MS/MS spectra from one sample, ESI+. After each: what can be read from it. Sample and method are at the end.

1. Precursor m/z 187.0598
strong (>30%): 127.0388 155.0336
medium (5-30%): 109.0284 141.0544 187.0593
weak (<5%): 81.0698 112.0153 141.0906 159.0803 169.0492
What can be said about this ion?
Likely formula C8H10O5 ([M+H]+, ion C8H11O5+). (p = 0.98). tR 102 s.
Chance of each structure for C8H10O5 [M+H]+: 5,6-dimethoxybenzene-1,2,4-triol, COc1c(O)cc(O)c(O)c1OC (8%); 3,6-dimethoxybenzene-1,2,4-triol, COc1cc(O)c(OC)c(O)c1O (in silico) (7%); 2,4-dimethoxybenzene-1,3,5-triol, COc1c(O)cc(O)c(OC)c1O (4%); 4R-Talactone B, COC(=O)CC1=C(O)C(=O)OC1C (4%); something else (77%)
Peak formulas, by exact mass: 187.0593 precursor; 155.0336 C7H7O4+; 141.0544 C7H9O3+; 127.0388 C6H7O3+; 109.0284 C6H5O2+

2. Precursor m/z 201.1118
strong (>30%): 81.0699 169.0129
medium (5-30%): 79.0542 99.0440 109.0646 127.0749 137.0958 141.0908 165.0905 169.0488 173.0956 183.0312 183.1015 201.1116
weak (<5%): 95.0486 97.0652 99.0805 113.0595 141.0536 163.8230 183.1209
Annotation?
Composition C10H17O4+; not identified further. (p = 0.99). tR 103 s.
Peak formulas, by exact mass: 201.1116 precursor; 183.1015 C10H15O3+; 165.0905 C10H13O2+; 141.0908 C8H13O2+; 137.0958 C9H13O+; 127.0749 C7H11O2+; 113.0595 C6H9O2+; 109.0646 C7H9O+; 99.0805 C6H11O+; 99.0440 C5H7O2+; 97.0652 C6H9O+; 95.0486 C6H7O+; 81.0699 C6H9+; 79.0542 C6H7+

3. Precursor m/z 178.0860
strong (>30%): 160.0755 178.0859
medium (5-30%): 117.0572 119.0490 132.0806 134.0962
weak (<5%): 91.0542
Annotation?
Likely formula C10H11NO2 ([M+H]+, ion C10H12NO2+). (p = 0.90). tR 108 s.
Chance of each structure for C10H11NO2 [M+H]+: CN1CC23CC1C=CC2=CC(=O)O3 (7%); 3-(methylaminomethyl)-3H-2-benzofuran-1-one, CNCC1OC(=O)c2ccccc21 (6%); something else (87%)
Peak formulas, by exact mass: 178.0859 precursor; 160.0755 C10H10NO+; 134.0962 C9H12N+; 132.0806 C9H10N+; 119.0490 C8H7O+

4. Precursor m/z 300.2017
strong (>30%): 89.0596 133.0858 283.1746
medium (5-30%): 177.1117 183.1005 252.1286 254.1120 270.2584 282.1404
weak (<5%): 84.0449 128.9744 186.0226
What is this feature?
Best structure, with high confidence: Hexaethylene glycol, OCCOCCOCCOCCOCCOCCO (C12H26O7, [M+NH4]+). Likely class: Organooxygen compounds. (p = 0.92). tR 109 s.
Chance of each structure for C12H26O7 [M+NH4]+: Hexaethylene glycol, OCCOCCOCCOCCOCCOCCO (92%); something else (8%)
Peak formulas, by exact mass: 283.1746 C12H27O7+; 183.1005 C10H15O3+; 133.0858 C6H13O3+; 89.0596 C4H9O2+

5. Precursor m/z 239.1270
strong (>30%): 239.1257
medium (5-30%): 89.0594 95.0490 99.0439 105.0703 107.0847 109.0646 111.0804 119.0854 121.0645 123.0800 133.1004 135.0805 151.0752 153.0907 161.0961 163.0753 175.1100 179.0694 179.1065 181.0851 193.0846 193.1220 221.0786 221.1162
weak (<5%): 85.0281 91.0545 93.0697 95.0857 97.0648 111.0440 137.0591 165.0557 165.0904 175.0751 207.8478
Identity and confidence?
Unknown. tR 109 s.

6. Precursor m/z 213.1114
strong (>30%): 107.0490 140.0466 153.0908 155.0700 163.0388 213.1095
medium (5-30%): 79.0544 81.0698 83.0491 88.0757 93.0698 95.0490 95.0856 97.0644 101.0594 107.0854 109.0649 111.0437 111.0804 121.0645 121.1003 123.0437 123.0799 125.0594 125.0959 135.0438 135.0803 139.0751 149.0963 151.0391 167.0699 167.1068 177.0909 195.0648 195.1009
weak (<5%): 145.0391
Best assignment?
No confident match or formula. tR 109 s.

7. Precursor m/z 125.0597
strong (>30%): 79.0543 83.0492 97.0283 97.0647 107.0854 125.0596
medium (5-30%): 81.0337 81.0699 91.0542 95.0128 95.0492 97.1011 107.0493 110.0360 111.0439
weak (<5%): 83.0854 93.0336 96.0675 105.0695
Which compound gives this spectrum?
Likely formula C7H8O2 ([M+H]+, ion C7H9O2+). (p = 0.95). tR 109 s.
Chance of each structure for C7H8O2 [M+H]+: Guaiacol, COc1ccccc1O (12%); 3-methoxyphenol, COc1cccc(O)c1 (6%); 4-Methoxyphenol, COc1ccc(O)cc1 (6%); Methylhydroquinone, Cc1cc(O)ccc1O (5%); something else (71%)
Peak formulas, by exact mass: 125.0596 precursor; 111.0439 C6H7O2+; 110.0360 C6H6O2+•; 107.0493 C7H7O+; 97.0647 C6H9O+; 97.0283 C5H5O2+; 95.0492 C6H7O+; 95.0128 C5H3O2+; 93.0336 C6H5O+; 83.0492 C5H7O+; 81.0699 C6H9+; 81.0337 C5H5O+; 79.0543 C6H7+

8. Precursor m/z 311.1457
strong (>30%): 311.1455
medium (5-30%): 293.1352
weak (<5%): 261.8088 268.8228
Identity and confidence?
Composition C14H24NaO6+; not identified further. (p = 0.91). tR 110 s.
Peak formulas, by exact mass: 311.1455 precursor; 293.1352 C14H22NaO5+

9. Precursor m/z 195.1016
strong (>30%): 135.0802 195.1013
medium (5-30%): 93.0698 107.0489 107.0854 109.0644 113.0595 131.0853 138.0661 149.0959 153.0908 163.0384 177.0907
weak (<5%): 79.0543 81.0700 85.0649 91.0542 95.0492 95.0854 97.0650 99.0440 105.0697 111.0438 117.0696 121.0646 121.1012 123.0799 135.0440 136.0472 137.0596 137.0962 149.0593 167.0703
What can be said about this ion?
Composition C11H15O3+; not identified further. (p = 1.00) Co-elutes with scan 6, which gives this ion as a fragment: possibly formed in the source. tR 110 s.
Peak formulas, by exact mass: 195.1013 precursor; 177.0907 C11H13O2+; 153.0908 C9H13O2+; 149.0959 C10H13O+; 131.0853 C10H11+; 113.0595 C6H9O2+; 109.0644 C7H9O+; 107.0854 C8H11+; 107.0489 C7H7O+; 105.0697 C8H9+; 99.0440 C5H7O2+; 95.0492 C6H7O+; 93.0698 C7H9+; 79.0543 C6H7+

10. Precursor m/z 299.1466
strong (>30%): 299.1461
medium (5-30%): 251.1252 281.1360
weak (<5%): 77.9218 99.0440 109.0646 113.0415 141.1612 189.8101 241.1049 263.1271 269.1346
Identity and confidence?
Likely formula C13H24O6 ([M+Na]+, ion C13H24NaO6+). (p = 0.95). tR 111 s.
Peak formulas, by exact mass: 299.1461 precursor; 281.1360 C13H22NaO5+; 269.1346 C12H22NaO5+; 251.1252 C12H20NaO4+; 241.1049 C10H18NaO5+; 109.0646 C7H9O+; 99.0440 C5H7O2+

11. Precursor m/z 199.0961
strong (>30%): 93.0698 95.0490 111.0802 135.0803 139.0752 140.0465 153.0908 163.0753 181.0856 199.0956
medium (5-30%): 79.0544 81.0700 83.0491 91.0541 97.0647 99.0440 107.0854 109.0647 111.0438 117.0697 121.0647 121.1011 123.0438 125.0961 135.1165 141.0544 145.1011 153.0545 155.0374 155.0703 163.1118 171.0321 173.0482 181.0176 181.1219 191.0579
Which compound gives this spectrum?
Likely formula C10H14O4 ([M+H]+, ion C10H15O4+). (p = 0.85). tR 115 s.
Peak formulas, by exact mass: 199.0956 precursor; 181.0856 C10H13O3+; 163.0753 C10H11O2+; 155.0703 C8H11O3+; 153.0908 C9H13O2+; 153.0545 C8H9O3+; 141.0544 C7H9O3+; 140.0465 C7H8O3+•; 139.0752 C8H11O2+; 123.0438 C7H7O2+; 121.1011 C9H13+; 121.0647 C8H9O+; 117.0697 C9H9+; 111.0802 C7H11O+; 111.0438 C6H7O2+; 109.0647 C7H9O+; 107.0854 C8H11+; 99.0440 C5H7O2+; 97.0647 C6H9O+; 95.0490 C6H7O+; 93.0698 C7H9+; 91.0541 C7H7+; 83.0491 C5H7O+; 81.0700 C6H9+; 79.0544 C6H7+

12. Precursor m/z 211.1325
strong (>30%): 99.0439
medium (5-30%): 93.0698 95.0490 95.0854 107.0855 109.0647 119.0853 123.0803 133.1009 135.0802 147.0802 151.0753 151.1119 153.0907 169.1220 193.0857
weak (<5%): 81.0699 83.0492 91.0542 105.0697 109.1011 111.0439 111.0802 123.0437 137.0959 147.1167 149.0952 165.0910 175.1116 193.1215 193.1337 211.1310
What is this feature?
Composition C12H19O3+; not identified further. (p = 1.00). tR 115 s.
Peak formulas, by exact mass: 211.1310 precursor; 193.1215 C12H17O2+; 169.1220 C10H17O2+; 165.0910 C10H13O2+; 153.0907 C9H13O2+; 151.1119 C10H15O+; 151.0753 C9H11O2+; 147.0802 C10H11O+; 133.1009 C10H13+; 119.0853 C9H11+; 109.0647 C7H9O+; 107.0855 C8H11+; 105.0697 C8H9+; 99.0439 C5H7O2+; 95.0854 C7H11+; 95.0490 C6H7O+; 93.0698 C7H9+; 81.0699 C6H9+

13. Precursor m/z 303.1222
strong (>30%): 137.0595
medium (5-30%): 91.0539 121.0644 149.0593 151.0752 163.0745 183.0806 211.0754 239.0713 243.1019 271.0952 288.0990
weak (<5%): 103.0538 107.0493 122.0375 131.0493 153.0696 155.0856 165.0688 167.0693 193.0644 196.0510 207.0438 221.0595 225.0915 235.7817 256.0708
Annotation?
Composition C17H19O5+; not identified further. (p = 1.00). tR 116 s.
Peak formulas, by exact mass: 288.0990 C16H16O5+•; 271.0952 C16H15O4+; 243.1019 C15H15O3+; 225.0915 C15H13O2+; 221.0595 C15H9O2+; 211.0754 C14H11O2+; 193.0644 C14H9O+; 183.0806 C13H11O+; 167.0693 C9H11O3+; 165.0688 C13H9+; 163.0745 C10H11O2+; 155.0856 C12H11+; 151.0752 C9H11O2+; 149.0593 C9H9O2+; 137.0595 C8H9O2+; 131.0493 C9H7O+; 121.0644 C8H9O+; 103.0538 C8H7+; 91.0539 C7H7+

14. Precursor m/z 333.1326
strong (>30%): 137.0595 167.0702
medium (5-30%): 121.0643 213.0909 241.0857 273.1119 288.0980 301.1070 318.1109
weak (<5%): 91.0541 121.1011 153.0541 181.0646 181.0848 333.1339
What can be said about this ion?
Composition C18H21O6+; not identified further. (p = 1.00). tR 123 s.
Peak formulas, by exact mass: 333.1339 precursor; 301.1070 C17H17O5+; 273.1119 C16H17O4+; 241.0857 C15H13O3+; 213.0909 C14H13O2+; 181.0848 C10H13O3+; 181.0646 C13H9O+; 167.0702 C9H11O3+; 153.0541 C8H9O3+; 137.0595 C8H9O2+; 121.0643 C8H9O+; 91.0541 C7H7+

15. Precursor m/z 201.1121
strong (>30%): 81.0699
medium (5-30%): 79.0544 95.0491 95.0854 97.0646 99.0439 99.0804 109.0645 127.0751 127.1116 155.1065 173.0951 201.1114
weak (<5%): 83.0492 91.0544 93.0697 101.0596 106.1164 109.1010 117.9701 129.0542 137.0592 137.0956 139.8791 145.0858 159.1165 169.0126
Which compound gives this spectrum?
Composition C10H17O4+; not identified further. (p = 1.00). tR 125 s.
Peak formulas, by exact mass: 201.1114 precursor; 155.1065 C9H15O2+; 145.0858 C7H13O3+; 137.0956 C9H13O+; 137.0592 C8H9O2+; 127.1116 C8H15O+; 127.0751 C7H11O2+; 109.0645 C7H9O+; 99.0804 C6H11O+; 99.0439 C5H7O2+; 97.0646 C6H9O+; 95.0854 C7H11+; 95.0491 C6H7O+; 93.0697 C7H9+; 81.0699 C6H9+; 79.0544 C6H7+

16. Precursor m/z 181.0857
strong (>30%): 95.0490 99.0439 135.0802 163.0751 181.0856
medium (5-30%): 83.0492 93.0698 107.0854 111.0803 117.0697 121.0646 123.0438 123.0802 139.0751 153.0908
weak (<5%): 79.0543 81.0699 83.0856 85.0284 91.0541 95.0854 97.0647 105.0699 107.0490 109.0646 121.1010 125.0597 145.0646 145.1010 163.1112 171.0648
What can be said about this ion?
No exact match. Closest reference: 3,4-dihydroxyphenylglycol, OCC(O)c1ccc(O)c(O)c1 ([M+H-H2O]+ 153.0546), shifted by +28.0313 (+C2H4). Ion formula C10H13O3+. The scaffold is a hypothesis. tR 125 s.
Peak formulas, by exact mass: 181.0856 precursor; 163.0751 C10H11O2+; 153.0908 C9H13O2+; 139.0751 C8H11O2+; 125.0597 C7H9O2+; 123.0438 C7H7O2+; 121.0646 C8H9O+; 111.0803 C7H11O+; 107.0854 C8H11+; 107.0490 C7H7O+; 97.0647 C6H9O+; 95.0490 C6H7O+; 93.0698 C7H9+; 83.0492 C5H7O+; 81.0699 C6H9+; 79.0543 C6H7+

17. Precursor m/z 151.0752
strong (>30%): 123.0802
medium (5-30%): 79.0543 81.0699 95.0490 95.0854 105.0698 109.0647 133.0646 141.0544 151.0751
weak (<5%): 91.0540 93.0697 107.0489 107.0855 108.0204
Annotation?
Composition C9H11O2+; not identified further. Possibly formed in the source. (p = 1.00). tR 125 s.
Peak formulas, by exact mass: 151.0751 precursor; 133.0646 C9H9O+; 109.0647 C7H9O+; 105.0698 C8H9+; 95.0854 C7H11+; 95.0490 C6H7O+; 93.0697 C7H9+; 91.0540 C7H7+; 81.0699 C6H9+; 79.0543 C6H7+

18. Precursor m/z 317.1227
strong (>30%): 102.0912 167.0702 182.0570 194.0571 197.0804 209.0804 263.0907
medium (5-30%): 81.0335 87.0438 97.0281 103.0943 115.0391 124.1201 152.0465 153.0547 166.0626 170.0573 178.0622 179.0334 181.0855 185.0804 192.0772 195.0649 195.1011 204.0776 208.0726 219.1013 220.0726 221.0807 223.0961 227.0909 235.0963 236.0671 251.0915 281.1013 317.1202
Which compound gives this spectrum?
Likely formula C14H20O8 ([M+H]+, ion C14H21O8+). (p = 0.97). tR 126 s.
Peak formulas, by exact mass: 317.1202 precursor; 281.1013 C14H17O6+; 263.0907 C14H15O5+; 251.0915 C13H15O5+; 235.0963 C13H15O4+; 227.0909 C11H15O5+; 223.0961 C12H15O4+; 221.0807 C12H13O4+; 219.1013 C13H15O3+; 209.0804 C11H13O4+; 197.0804 C10H13O4+; 195.1011 C11H15O3+; 195.0649 C10H11O4+; 194.0571 C10H10O4+•; 185.0804 C9H13O4+; 182.0570 C9H10O4+•; 181.0855 C10H13O3+; 178.0622 C10H10O3+•; 170.0573 C8H10O4+•; 167.0702 C9H11O3+; 153.0547 C8H9O3+; 115.0391 C5H7O3+; 97.0281 C5H5O2+; 87.0438 C4H7O2+; 81.0335 C5H5O+

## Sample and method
Source given for the study: Homo sapiens
MS platform: Q Exactive
This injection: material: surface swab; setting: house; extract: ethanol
Title: Homechem LCMS data
